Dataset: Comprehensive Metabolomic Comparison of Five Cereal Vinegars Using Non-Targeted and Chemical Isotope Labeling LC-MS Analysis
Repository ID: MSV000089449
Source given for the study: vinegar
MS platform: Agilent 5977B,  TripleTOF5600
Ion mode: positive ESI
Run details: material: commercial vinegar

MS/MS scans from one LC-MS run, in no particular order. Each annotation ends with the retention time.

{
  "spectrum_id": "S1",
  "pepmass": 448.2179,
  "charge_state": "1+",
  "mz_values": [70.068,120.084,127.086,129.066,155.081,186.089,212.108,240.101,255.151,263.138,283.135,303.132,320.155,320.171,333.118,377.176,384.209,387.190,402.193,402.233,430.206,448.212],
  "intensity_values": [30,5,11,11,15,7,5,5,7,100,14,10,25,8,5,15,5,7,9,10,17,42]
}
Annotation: C21H30N5O6+; most likely C21H29N5O6 as [M+H]+. No structure assigned. Class: Polypeptides. tR 8.0 min.
Peaks:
- 127.086 C6H11N2O+
- 129.066 C5H9N2O2+
- 155.081 C7H11N2O2+
- 212.108 C14H14NO+
- 240.101 C15H14NO2+
- 255.151 C16H19N2O+ loss of C5H11N3O5
- 283.135 C18H19O3+ loss of C3H11N5O3
- 320.155 C11H22N5O6+ loss of C10H8
- 320.171 C15H22N5O3+ loss of C6H8O3
- 333.118 C15H17N4O5+ loss of C6H13NO
- 430.206 C21H28N5O5+ loss of H2O
Possible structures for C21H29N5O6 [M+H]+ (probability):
- CC(N)C(=O)NCC(=O)NCC(=O)N1CCCC1C(=O)NC(Cc1ccccc1)C(=O)O (in silico) 0.16
- none of these 0.84

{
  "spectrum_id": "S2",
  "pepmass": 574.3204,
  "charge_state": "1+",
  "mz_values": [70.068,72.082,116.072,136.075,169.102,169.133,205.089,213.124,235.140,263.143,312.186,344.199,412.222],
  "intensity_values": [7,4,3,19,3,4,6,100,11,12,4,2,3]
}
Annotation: C29H44N5O7+; most likely C29H43N5O7 as [M+H]+. No structure assigned. Class: Polypeptides. tR 7.5 min.
Peaks:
- 136.075 C8H10NO+
- 213.124 C10H17N2O3+
- 235.140 C8H19N4O4+
- 263.143 C19H19O+
- 312.186 C10H26N5O6+

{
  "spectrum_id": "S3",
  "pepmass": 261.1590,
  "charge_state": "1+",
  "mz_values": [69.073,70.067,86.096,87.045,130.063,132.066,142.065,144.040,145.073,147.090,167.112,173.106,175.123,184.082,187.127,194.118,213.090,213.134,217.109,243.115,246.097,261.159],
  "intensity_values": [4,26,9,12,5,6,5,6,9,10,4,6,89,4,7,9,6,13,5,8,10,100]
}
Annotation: C15H21N2O2+; most likely C15H20N2O2 as [M+H]+. No structure assigned. tR 7.9 min.
Peaks:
- 86.096 C5H12N+ loss of C10H9NO2
- 87.045 C4H7O2+ loss of C11H14N2
- 142.065 C10H8N+ loss of C5H13NO2
- 175.123 C11H15N2+ loss of C4H6O2
- 194.118 C11H16NO2+ loss of C4H5N
- 261.159 C15H21N2O2+ precursor

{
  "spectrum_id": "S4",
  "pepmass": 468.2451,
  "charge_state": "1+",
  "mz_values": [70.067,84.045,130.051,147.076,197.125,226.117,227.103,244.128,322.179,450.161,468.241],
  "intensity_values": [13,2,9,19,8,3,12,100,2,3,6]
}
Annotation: C21H34N5O7+; most likely C21H33N5O7 as [M+H]+. No structure assigned. Class: Polypeptides. tR 7.7 min.
Peaks:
- 130.051 C5H8NO3+
- 147.076 C5H11N2O3+
- 197.125 C5H17N4O4+
- 227.103 C10H15N2O4+
- 244.128 C10H18N3O4+
- 468.241 C21H34N5O7+ precursor
Possible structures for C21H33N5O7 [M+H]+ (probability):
- CCC(C)C(NC(=O)C1CCC(=O)N1)C(=O)N1CCCC1C(=O)NC(CCC(N)=O)C(=O)O (in silico) 0.13
- CC(C)CC(NC(=O)C1CCC(=O)N1)C(=O)N1CCCC1C(=O)NC(CCC(N)=O)C(=O)O (in silico) 0.05
- none of these 0.82

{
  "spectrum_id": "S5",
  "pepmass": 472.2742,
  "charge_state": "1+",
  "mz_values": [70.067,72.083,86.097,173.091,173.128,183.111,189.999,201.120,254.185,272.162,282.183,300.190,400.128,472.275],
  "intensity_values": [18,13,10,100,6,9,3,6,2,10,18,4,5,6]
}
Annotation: C21H38N5O7+; most likely C21H37N5O7 as [M+H]+. No structure assigned. tR 7.9 min.
Peaks:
- 86.097 C5H12N+
- 173.091 C7H13N2O3+
- 173.128 C8H17N2O2+
- 472.275 C21H38N5O7+ precursor
Possible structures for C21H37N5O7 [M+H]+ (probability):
- CC(C)C(NC(=O)C(N)C(C)O)C(=O)NC(C(=O)N1CCCC1C(=O)NCC(=O)O)C(C)C 0.06
- CC(C)C(N)C(=O)NC(C(=O)NC(C(=O)N1CCCC1C(=O)NCC(=O)O)C(C)C)C(C)O (in silico) 0.05
- CCC(C)C(N)C(=O)NC(CO)C(=O)NC(C(=O)N1CCCC1C(=O)NCC(=O)O)C(C)C (in silico) 0.04
- none of these 0.85

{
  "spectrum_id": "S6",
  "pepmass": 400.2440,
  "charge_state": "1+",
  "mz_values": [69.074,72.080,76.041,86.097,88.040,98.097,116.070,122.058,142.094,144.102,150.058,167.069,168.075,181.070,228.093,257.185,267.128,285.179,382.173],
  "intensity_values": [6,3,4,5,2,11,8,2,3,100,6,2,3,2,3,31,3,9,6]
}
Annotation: C19H34N3O6+; most likely C19H33N3O6 as [M+H]+. No structure assigned. Class: Carboxylic acids and derivatives. tR 8.2 min.
Peaks:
- 86.097 C5H12N+
- 98.097 C6H12N+
- 116.070 C5H10NO2+
- 144.102 C7H14NO2+
- 257.185 C13H25N2O3+ loss of C6H9NO3
- 285.179 C14H25N2O4+ loss of C5H9NO2

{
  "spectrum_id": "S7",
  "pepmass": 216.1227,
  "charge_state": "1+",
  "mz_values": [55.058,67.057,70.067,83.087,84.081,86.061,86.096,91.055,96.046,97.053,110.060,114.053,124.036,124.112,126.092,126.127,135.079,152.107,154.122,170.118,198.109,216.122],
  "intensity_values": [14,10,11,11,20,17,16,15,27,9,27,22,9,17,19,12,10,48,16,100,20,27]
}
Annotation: C10H18NO4+; most likely C10H17NO4 as [M+H]+. No structure assigned. tR 8.1 min.
Peaks:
- 84.081 C5H10N+ loss of C5H8O4
- 86.061 C4H8NO+ loss of C6H10O3
- 86.096 C5H12N+ loss of C5H6O4
- 91.055 C7H7+ loss of C3H11NO4
- 110.060 C6H8NO+ loss of C4H10O3
- 124.112 C8H14N+ loss of C2H4O4
- 126.092 C7H12NO+ loss of C3H6O3
- 126.127 C8H16N+ loss of C2H2O4
- 152.107 C9H14NO+ loss of CH2O2 + H2O
- 154.122 C9H16NO+ loss of CH2O3
- 170.118 C9H16NO2+ loss of CH2O2
- 216.122 C10H18NO4+ precursor

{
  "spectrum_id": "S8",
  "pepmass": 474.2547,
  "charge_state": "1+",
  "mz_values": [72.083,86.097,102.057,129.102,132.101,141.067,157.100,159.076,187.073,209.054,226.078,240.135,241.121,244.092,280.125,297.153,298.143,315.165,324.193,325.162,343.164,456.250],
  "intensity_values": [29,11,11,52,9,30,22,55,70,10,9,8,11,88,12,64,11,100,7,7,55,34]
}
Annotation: C20H36N5O8+; most likely C20H35N5O8 as [M+H]+. No structure assigned. tR 8.0 min.
Peaks:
- 86.097 C5H12N+
- 129.102 C6H13N2O+
- 141.067 C6H9N2O2+
- 157.100 C12H13+
- 159.076 C6H11N2O3+
- 187.073 C7H11N2O4+
- 240.135 C11H18N3O3+
- 241.121 C16H17O2+
- 244.092 C9H14N3O5+
- 280.125 C8H18N5O6+ loss of C12H18O2
- 298.143 C18H20NO3+ loss of C2H16N4O5
- 315.165 C13H23N4O5+ loss of C7H13NO3
- 324.193 C16H26N3O4+ loss of C4H10N2O4
- 325.162 C12H25N2O8+ loss of C8H11N3
- 343.164 C19H23N2O4+ loss of CH13N3O4

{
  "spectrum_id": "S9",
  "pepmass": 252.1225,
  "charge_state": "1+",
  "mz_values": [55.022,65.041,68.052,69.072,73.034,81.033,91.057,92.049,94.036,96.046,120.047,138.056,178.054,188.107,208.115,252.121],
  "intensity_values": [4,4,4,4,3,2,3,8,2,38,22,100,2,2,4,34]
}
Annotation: Ion formula C13H18NO4+; adduct and structure open. tR 8.2 min.
Peaks:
- 92.049 C6H6N+ loss of C7H12O4
- 96.046 C5H6NO+ loss of C8H12O3
- 138.056 C7H8NO2+ loss of C6H10O2
- 252.121 C13H18NO4+ precursor

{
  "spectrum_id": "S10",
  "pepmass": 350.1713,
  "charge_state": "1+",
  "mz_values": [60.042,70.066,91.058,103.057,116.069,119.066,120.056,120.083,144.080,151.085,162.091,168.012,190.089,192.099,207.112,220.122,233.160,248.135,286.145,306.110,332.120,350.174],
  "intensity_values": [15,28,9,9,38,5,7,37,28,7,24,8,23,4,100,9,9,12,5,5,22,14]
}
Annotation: C17H24N3O5+; most likely C17H23N3O5 as [M+H]+. No structure assigned. tR 7.4 min.
Peaks:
- 70.066 C4H8N+
- 120.056 C6H6N3+
- 144.080 C10H10N+
- 162.091 C10H12NO+ loss of C7H12N2O4
- 207.112 C11H15N2O2+ loss of C6H9NO3
- 306.110 C14H16N3O5+ loss of C3H8
- 350.174 C17H24N3O5+ precursor
Possible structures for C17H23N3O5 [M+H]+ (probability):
- Ser-Phe-Pro, NC(CO)C(=O)NC(Cc1ccccc1)C(=O)N1CCCC1C(=O)O 0.38
- Phe-Ser-Pro, NC(Cc1ccccc1)C(=O)NC(CO)C(=O)N1CCCC1C(=O)O 0.09
- none of these 0.53

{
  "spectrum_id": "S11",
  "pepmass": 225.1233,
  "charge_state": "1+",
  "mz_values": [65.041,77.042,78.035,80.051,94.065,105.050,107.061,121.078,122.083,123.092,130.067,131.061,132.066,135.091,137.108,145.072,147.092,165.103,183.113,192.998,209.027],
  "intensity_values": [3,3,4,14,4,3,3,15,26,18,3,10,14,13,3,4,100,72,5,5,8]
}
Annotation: C11H17N2O3+; most likely C11H16N2O3 as [M+H]+. No structure assigned. Class: Diazines. tR 7.5 min.
Peaks:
- 123.092 C7H11N2+ loss of C4H6O3
- 131.061 C8H7N2+ loss of C3H10O3
- 132.066 C5H10NO3+ loss of C6H7N
- 135.091 C8H11N2+ loss of C3H6O3
- 147.092 C9H11N2+ loss of C2H6O3
- 165.103 C9H13N2O+ loss of C2H4O2
- 183.113 C9H15N2O2+ loss of C2H2O

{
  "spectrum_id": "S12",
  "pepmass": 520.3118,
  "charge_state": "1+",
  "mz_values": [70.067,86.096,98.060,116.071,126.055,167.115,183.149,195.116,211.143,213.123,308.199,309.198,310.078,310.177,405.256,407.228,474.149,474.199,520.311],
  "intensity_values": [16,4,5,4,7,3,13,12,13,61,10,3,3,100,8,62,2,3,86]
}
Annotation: C26H42N5O6+; most likely C26H41N5O6 as [M+H]+. No structure assigned. Class: Polypeptides. tR 7.8 min.
Peaks:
- 86.096 C5H12N+
- 98.060 C5H8NO+
- 126.055 C6H8NO2+
- 183.149 C10H19N2O+
- 195.116 C15H15+
- 213.123 C10H17N2O3+
- 310.177 C15H24N3O4+
- 407.228 C20H31N4O5+ loss of C6H11NO
- 520.311 C26H42N5O6+ precursor
Possible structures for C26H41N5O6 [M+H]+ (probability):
- CCC(C)C(N)C(=O)N1CCCC1C(=O)N1CCCC1C(=O)N1CCCC1C(=O)N1CCCC1C(=O)O (in silico) 0.12
- CC(C)CC(N)C(=O)N1CCCC1C(=O)N1CCCC1C(=O)N1CCCC1C(=O)N1CCCC1C(=O)O (in silico) 0.08
- none of these 0.80

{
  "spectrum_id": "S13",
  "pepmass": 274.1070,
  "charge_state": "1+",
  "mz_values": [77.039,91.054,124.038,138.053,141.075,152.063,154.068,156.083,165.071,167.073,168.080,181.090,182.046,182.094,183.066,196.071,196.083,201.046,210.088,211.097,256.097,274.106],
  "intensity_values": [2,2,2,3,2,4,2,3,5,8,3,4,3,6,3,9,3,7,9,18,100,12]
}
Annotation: C15H16NO4+; most likely C15H15NO4 as [M+H]+. No structure assigned. tR 7.8 min.
Peaks:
- 165.071 C13H9+ loss of C2H7NO4
- 256.097 C15H14NO3+ loss of H2O
- 274.106 C15H16NO4+ precursor

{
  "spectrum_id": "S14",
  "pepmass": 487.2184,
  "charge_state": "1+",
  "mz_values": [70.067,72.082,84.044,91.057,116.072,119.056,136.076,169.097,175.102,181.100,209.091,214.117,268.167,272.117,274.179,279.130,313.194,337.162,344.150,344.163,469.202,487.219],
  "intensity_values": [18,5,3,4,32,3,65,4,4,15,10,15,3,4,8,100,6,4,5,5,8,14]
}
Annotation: C24H31N4O7+; most likely C24H30N4O7 as [M+H]+. No structure assigned. Class: Polypeptides. tR 8.1 min.
Peaks:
- 72.082 C4H10N+
- 136.076 C8H10NO+
- 169.097 C8H13N2O2+
- 209.091 C10H13N2O3+
- 274.179 C17H24NO2+
- 279.130 C9H19N4O6+
- 313.194 C19H25N2O2+ loss of C5H6N2O5
- 344.150 C19H22NO5+ loss of C5H9N3O2
- 487.219 C24H31N4O7+ precursor
Possible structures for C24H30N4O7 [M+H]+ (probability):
- O=C1CCC(C(=O)N2CCCC2C(=O)NC(Cc2ccc(O)cc2)C(=O)N2CCCC2C(=O)O)N1 (in silico) 0.14
- none of these 0.86

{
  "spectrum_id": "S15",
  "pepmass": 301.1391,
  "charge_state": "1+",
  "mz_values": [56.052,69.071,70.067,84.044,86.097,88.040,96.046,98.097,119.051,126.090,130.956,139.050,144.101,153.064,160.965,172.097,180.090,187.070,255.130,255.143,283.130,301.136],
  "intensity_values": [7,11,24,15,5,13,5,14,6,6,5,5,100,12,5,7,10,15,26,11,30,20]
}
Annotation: C13H21N2O6+; most likely C13H20N2O6 as [M+H]+. No structure assigned. Class: Carboxylic acids and derivatives. tR 8.0 min.
Peaks:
- 69.071 C5H9+
- 84.044 C4H6NO+
- 86.097 C5H12N+
- 88.040 C3H6NO2+
- 98.097 C6H12N+
- 139.050 C6H7N2O2+ loss of C7H14O4
- 144.101 C7H14NO2+ loss of C6H7NO4
- 172.097 C8H14NO3+ loss of C5H7NO3
- 283.130 C13H19N2O5+ loss of H2O
- 301.136 C13H21N2O6+ precursor

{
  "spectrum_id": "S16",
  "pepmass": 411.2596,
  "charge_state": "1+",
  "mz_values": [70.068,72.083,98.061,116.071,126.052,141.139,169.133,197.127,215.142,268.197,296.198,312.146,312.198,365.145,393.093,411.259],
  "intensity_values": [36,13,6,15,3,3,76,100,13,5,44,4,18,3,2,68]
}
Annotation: C20H35N4O5+; most likely C20H34N4O5 as [M+H]+. No structure assigned. Class: Polypeptides. tR 8.1 min.
Peaks:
- 98.061 C5H8NO+
- 116.071 C5H10NO2+
- 169.133 C9H17N2O+
- 197.127 C10H17N2O2+
- 296.198 C15H26N3O3+ loss of C5H9NO2
- 411.259 C20H35N4O5+ precursor
Possible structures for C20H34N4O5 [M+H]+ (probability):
- CC(C)C(N)C(=O)N1CCCC1C(=O)NC(C(=O)N1CCCC1C(=O)O)C(C)C (in silico) 0.21
- Pro-Val-Val-Pro, CC(C)C(NC(=O)C1CCCN1)C(=O)NC(C(=O)N1CCCC1C(=O)O)C(C)C 0.04
- none of these 0.75

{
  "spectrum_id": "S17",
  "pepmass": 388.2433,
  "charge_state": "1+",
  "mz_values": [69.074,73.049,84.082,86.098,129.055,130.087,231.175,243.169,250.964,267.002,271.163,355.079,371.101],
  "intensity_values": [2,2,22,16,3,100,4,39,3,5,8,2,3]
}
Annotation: Ion formula C18H34N3O6+; adduct and structure open. This ion alone may not settle the call. tR 8.4 min.
Peaks:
- 130.087 C6H12NO2+
- 243.169 C12H23N2O3+ loss of C6H11NO3

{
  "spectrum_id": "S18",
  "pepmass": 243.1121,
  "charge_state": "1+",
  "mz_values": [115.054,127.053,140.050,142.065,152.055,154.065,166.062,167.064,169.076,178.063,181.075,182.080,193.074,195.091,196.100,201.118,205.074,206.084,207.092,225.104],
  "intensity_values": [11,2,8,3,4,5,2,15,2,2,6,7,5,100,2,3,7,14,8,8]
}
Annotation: C14H15N2O2+; most likely C14H14N2O2 as [M+H]+. No structure assigned. Class: Harmala alkaloids. tR 8.0 min.
Peaks:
- 115.054 C9H7+ loss of C5H8N2O2
- 140.050 C10H6N+ loss of C4H9NO2
- 154.065 C11H8N+ loss of C3H7NO2
- 181.075 C12H9N2+ loss of C2H6O2
- 195.091 C13H11N2+ loss of CH4O2
- 207.092 C14H11N2+ loss of 2 H2O
- 225.104 C14H13N2O+ loss of H2O
Possible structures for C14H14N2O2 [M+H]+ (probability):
- Fusarindole C, OCCC(O)c1nccc2c1[nH]c1ccccc12 0.49
- Cordysinin E, OCC(O)Cc1nccc2c1[nH]c1ccccc12 0.06
- none of these 0.45

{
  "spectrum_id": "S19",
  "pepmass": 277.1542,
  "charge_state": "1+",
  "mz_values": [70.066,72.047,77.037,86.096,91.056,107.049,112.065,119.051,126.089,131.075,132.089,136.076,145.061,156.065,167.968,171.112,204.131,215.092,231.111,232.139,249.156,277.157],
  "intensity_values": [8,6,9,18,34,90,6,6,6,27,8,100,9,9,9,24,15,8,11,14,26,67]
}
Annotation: C15H20N2O3, [M+H]+: Cyclo(Tyr-Leu) or an isomer (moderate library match). CC(C)CC1NC(=O)C(Cc2ccc(O)cc2)NC1=O. tR 8.2 min.
Peaks:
- 86.096 C5H12N+ loss of C10H9NO3
- 91.056 C7H7+ loss of C8H14N2O3
- 107.049 C7H7O+ loss of C8H14N2O2
- 136.076 C8H10NO+ loss of C7H11NO2
- 171.112 C8H15N2O2+ loss of C7H6O
- 277.157 C15H21N2O3+ precursor

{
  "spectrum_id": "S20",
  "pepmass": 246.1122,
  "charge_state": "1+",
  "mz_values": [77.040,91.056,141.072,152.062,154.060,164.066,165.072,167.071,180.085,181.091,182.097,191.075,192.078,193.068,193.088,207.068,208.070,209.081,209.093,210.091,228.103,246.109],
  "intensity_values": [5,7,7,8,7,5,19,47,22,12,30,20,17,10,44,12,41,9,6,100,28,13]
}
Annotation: Ion formula C14H16NO3+; adduct and structure open. tR 8.2 min.
Peaks:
- 91.056 C7H7+ loss of C7H9NO3
- 167.071 C9H11O3+ loss of C5H5N
- 182.097 C13H12N+ loss of CH2O2 + H2O
- 210.091 C14H12NO+ loss of 2 H2O
- 228.103 C14H14NO2+ loss of H2O

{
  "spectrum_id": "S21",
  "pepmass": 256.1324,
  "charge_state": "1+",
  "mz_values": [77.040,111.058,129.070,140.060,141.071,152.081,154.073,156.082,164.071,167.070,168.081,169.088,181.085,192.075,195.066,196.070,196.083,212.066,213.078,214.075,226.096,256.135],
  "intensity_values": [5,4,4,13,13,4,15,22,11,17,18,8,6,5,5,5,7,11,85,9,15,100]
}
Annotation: C16H18NO2+; most likely C16H17NO2 as [M+H]+. No structure assigned. tR 7.5 min.
Peaks:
- 77.040 C6H5+ loss of C10H13NO2
- 129.070 C10H9+ loss of C6H9NO2
- 156.082 C11H10N+ loss of C5H8O2
- 164.071 C9H10NO2+ loss of C7H8
- 168.081 C12H10N+ loss of C4H8O2
- 256.135 C16H18NO2+ precursor

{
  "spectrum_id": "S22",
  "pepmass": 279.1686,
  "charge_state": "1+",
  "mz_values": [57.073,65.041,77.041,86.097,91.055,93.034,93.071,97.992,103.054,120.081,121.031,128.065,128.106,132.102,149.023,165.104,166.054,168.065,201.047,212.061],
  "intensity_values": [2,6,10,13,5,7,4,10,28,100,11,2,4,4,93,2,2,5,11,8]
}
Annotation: C15H23N2O3+; most likely C15H22N2O3 as [M+H]+. No structure assigned. tR 8.3 min.
Peaks:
- 86.097 C5H12N+ loss of C10H11NO3
- 91.055 C7H7+ loss of C8H16N2O3
- 93.034 C6H5O+ loss of C9H18N2O2
- 103.054 C8H7+ loss of C7H16N2O3
- 120.081 C8H10N+ loss of C7H13NO3
- 149.023 C8H5O3+ loss of C7H18N2
- 168.065 C8H10NO3+ loss of C7H13N
Possible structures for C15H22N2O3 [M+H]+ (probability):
- H-Leu-Phe-OH, CC(C)CC(N)C(=O)NC(Cc1ccccc1)C(=O)O 0.05
- H-Phe-Leu-OH, CC(C)CC(NC(=O)C(N)Cc1ccccc1)C(=O)O 0.05
- none of these 0.90

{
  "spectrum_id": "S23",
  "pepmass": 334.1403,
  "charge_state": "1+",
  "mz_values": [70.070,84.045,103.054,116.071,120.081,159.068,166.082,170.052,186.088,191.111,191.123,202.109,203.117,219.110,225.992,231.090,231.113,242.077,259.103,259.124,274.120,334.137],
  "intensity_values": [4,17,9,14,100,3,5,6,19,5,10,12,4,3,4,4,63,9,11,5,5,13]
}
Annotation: Ion formula C16H20N3O5+; adduct and structure open. tR 7.5 min.
Peaks:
- 84.045 C4H6NO+
- 103.054 C8H7+
- 116.071 C5H10NO2+
- 120.081 C8H10N+
- 166.082 C4H12N3O4+ loss of C12H8O
- 186.088 C7H12N3O3+ loss of C9H8O2
- 202.109 C9H16NO4+ loss of C7H4N2O
- 203.117 C12H15N2O+ loss of C4H5NO4
- 231.113 C13H15N2O2+ loss of C3H5NO3
- 242.077 C9H12N3O5+ loss of C7H8
- 334.137 C16H20N3O5+ precursor

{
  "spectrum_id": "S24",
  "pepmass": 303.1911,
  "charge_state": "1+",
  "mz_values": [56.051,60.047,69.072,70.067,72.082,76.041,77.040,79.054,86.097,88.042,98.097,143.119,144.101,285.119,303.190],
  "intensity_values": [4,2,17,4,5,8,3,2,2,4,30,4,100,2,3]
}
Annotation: C14H27N2O5+; most likely C14H26N2O5 as [M+H]+. No structure assigned. tR 8.1 min.
Peaks:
- 98.097 C6H12N+
- 144.101 C7H14NO2+ loss of C7H13NO3
- 303.190 C14H27N2O5+ precursor
